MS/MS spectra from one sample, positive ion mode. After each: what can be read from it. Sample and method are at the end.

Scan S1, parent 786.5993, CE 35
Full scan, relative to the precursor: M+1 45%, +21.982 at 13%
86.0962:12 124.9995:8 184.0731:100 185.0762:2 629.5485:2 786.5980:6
Peaks explained: 184.0731 C5H15NO4P+, 124.9995 C2H6O4P+, 86.0962 C5H12N+. Fragments are those of a phosphatidylcholine. Mass fits PC 36:2, C44H84NO8P, as [M+H]+. Sum composition; the individual chains are not resolved. Observed at 3.2 min.

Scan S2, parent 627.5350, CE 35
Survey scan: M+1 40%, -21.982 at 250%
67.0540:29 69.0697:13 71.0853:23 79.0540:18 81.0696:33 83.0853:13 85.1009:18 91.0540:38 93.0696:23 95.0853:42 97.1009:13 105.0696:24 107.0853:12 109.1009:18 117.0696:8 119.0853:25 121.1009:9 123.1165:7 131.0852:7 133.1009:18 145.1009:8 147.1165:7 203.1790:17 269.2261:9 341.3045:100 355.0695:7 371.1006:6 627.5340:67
Fragments: 341.3045 C21H41O3+, 95.0853 C7H11+. C41H71O4+; most likely C41H72O5 as [M+H-H2O]+. No structure assigned. Class: Glycerolipids. Estimated probability 0.91. Observed at 4.3 min.

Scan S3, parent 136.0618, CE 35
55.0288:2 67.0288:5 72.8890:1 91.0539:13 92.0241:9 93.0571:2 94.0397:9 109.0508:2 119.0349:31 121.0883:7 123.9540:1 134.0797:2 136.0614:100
Fragments: 119.0349 C5H3N4+, 94.0397 C4H4N3+, 92.0241 C4H2N3+. Ion formula C5H6N5+; adduct and structure open. Class: Imidazopyrimidines. Estimated probability 1.00. Observed at 3.1 min.

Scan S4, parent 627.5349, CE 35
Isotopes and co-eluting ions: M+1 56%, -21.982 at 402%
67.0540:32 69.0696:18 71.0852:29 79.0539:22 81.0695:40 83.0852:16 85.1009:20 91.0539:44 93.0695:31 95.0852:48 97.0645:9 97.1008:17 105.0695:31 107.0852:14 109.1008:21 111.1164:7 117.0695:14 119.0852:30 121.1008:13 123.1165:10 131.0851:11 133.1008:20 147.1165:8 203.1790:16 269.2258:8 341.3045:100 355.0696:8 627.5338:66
Fragment formulas: 341.3045 C21H41O3+, 95.0852 C7H11+. C41H71O4+; most likely C41H72O5 as [M+H-H2O]+. No structure assigned. Class: Glycerolipids. Estimated probability 0.90. Observed at 3.7 min.

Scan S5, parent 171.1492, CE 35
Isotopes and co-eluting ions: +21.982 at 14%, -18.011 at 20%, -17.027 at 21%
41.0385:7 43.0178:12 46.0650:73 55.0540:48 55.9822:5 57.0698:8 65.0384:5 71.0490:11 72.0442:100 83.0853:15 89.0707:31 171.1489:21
Main product ions: 72.0442 C3H6NO+, 55.0540 C4H7+, 46.0650 C2H8N+. 3-Cyclohexyl-1,1-dimethylurea, CN(C)C(=O)NC1CCCCC1 or a close isomer (C9H18N2O, [M+H]+). Class: Organic carbonic acids and derivatives. Estimated probability 0.95. Observed at 4.0 min.
Candidates for C9H18N2O [M+H]+, with the chance of each: 3-Cyclohexyl-1,1-dimethylurea, CN(C)C(=O)NC1CCCCC1, p=46%; other, p=54%

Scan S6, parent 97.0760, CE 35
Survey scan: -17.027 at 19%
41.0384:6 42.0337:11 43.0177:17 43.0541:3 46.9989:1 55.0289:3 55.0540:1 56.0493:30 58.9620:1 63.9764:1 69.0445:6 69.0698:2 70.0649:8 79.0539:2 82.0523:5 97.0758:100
Ion formula C5H9N2+; adduct and structure open. Estimated probability 1.00. Observed at 2.9 min.

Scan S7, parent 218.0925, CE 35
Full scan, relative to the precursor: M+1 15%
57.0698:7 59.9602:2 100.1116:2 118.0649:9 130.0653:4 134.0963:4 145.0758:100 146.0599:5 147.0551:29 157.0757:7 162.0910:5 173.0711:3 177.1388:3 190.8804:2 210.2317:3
Fragments: 147.0551 C8H7N2O+, 145.0758 C9H9N2+, 118.0649 C8H8N+. C11H12N3O2+; most likely C11H11N3O2 as [M+H]+. No structure assigned. Estimated probability 0.85. Observed at 3.5 min.

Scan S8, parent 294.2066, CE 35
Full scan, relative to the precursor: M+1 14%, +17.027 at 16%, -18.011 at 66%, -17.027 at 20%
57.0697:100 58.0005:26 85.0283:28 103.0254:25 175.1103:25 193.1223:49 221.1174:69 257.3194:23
Fragment formulas: 221.1174 C13H17O3+, 193.1223 C12H17O2+, 85.0283 C4H5O2+, 57.0697 C4H9+. Ion formula C17H28NO3+; adduct and structure open. Estimated probability 0.98. Observed at 4.0 min.

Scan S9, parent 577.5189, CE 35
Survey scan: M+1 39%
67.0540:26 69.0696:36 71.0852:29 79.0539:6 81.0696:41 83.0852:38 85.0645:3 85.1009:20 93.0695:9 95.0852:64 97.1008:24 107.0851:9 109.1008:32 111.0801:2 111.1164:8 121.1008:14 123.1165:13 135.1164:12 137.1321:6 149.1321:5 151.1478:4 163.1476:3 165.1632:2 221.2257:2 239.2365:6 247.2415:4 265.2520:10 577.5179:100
Fragments: 95.0852 C7H11+, 83.0852 C6H11+, 81.0696 C6H9+. Best ion formula, uncertain: C37H69O4+. Observed at 3.0 min.

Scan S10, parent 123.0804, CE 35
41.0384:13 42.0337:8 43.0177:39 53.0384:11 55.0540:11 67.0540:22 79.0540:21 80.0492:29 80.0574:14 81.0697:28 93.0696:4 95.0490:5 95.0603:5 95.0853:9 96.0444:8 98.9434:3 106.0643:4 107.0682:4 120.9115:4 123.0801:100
Assigned ions: 81.0697 C6H9+, 79.0540 C6H7+, 67.0540 C5H7+, 43.0177 C2H3O+. C8H11O+; most likely C8H10O as [M+H]+. No structure assigned. Estimated probability 0.97. Observed at 3.0 min.
Candidates for C8H10O [M+H]+, with the chance of each: 1-Phenylethanol, CC(O)c1ccccc1, p=5%; 2,6-Xylenol, Cc1cccc(C)c1O, p=4%; 2,3-dimethylphenol, Cc1cccc(O)c1C, p=4%; 3,4-Xylenol, Cc1ccc(O)cc1C, p=3%; other, p=84%

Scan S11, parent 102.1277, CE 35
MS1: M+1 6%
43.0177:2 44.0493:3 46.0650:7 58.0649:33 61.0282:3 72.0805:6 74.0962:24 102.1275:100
Assigned ions: 74.0962 C4H12N+, 58.0649 C3H8N+. Ion formula C6H16N+; adduct and structure open. Class: Organonitrogen compounds. Estimated probability 1.00. Observed at 3.5 min.

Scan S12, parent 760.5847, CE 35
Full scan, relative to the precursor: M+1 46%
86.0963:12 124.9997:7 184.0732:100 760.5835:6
Assigned ions: 184.0732 C5H15NO4P+, 124.9997 C2H6O4P+, 86.0963 C5H12N+. Fragments are those of a phosphatidylcholine. Mass fits PC 34:1, C42H82NO8P, as [M+H]+. Sum composition; the individual chains are not resolved. Observed at 3.4 min.

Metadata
Organism or sample type: Homo sapiens
Mass spectrometer: Thermo Orbitrap Fusion Lumos Tribrid
Health: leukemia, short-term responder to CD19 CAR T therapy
Material: CAR-T cells
Treatment: rapamycin (mTOR inhibitor)
Method: HILIC positive mode
Sample: outcome: Short term responders
Project: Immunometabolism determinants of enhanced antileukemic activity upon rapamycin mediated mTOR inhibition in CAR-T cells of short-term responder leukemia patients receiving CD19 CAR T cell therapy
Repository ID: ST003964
